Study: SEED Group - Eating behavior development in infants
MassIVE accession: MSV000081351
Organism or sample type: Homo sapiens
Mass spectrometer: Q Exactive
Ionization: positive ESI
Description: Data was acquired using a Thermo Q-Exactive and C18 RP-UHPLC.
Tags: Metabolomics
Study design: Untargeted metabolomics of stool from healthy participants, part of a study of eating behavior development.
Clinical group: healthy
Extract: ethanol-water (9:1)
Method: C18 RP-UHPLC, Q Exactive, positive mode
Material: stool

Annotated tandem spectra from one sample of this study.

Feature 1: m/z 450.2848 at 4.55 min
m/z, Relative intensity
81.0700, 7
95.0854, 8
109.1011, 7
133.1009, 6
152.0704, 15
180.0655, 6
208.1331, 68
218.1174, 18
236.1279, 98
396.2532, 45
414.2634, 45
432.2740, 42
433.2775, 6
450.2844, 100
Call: Fragment formulas: 414.2634 C25H36NO4+, 396.2532 C25H34NO3+, 236.1279 C13H18NO3+, 208.1331 C12H18NO2+. Composition C25H40NO6+; not identified further.

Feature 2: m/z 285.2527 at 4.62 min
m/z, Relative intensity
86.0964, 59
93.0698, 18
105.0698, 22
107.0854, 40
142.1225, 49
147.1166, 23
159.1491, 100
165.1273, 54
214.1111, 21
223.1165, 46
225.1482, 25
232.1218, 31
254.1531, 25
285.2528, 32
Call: C16H33N2O2+; most likely C16H32N2O2 as [M+H]+. No structure assigned.
Chance of each structure for C16H32N2O2 [M+H]+: 12% CCCCCCCC(=O)NCCCCCNC(=O)CC (in silico) | 88% other

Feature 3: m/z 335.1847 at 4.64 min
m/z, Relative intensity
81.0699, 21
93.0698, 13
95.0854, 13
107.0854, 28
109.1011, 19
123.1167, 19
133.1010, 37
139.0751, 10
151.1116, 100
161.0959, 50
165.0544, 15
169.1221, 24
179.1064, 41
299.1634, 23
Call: Peaks explained: 161.0959 C11H13O+, 151.1116 C10H15O+. Composition C19H27O5+; not identified further.

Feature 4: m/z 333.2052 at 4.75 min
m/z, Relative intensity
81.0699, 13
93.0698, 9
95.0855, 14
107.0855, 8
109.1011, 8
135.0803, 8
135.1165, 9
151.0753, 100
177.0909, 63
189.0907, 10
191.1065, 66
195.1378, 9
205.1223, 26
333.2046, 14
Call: Fragments: 205.1223 C13H17O2+, 191.1065 C12H15O2+, 177.0909 C11H13O2+, 151.0753 C9H11O2+, 95.0855 C7H11+, 81.0699 C6H9+. C20H29O4+; most likely C20H28O4 as [M+H]+. No structure assigned.
Chance of each structure for C20H28O4 [M+H]+: 39% 7'-carboxy-gamma-tocotrienol, CC(=CCCC1(C)CCc2cc(O)c(C)c(C)c2O1)CCC(=O)O | 11% CCOC(=O)C(C)=CCCC1(C)CCc2cc(O)c(C)c(C)c2O1 | 50% other

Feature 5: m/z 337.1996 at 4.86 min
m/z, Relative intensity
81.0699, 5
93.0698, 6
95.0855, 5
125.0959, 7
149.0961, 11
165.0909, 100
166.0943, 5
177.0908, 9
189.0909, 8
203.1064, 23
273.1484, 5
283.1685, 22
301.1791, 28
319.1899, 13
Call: Composition C19H29O5+; not identified further.

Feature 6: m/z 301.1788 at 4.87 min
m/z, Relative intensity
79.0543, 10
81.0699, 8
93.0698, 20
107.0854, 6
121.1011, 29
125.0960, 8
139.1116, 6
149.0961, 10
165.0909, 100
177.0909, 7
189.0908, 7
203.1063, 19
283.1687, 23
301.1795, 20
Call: Fragments: 283.1687 C19H23O2+, 165.0909 C10H13O2+, 121.1011 C9H13+, 93.0698 C7H9+. Composition C19H25O3+; not identified further. May be an in-source fragment of 5.

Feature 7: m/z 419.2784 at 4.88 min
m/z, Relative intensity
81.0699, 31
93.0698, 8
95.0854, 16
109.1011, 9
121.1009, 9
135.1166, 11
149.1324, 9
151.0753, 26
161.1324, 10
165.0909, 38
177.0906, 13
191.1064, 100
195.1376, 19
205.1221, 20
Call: Composition C25H39O5+; not identified further.

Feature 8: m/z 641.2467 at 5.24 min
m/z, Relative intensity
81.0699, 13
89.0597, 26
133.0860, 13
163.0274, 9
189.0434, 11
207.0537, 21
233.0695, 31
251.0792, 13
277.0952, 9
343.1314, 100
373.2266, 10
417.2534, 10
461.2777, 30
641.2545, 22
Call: Assigned ions: 461.2777 C30H35F2N2+, 81.0699 C6H9+. Formula only (level 4): C34H35F3N2O7, [M+H]+.
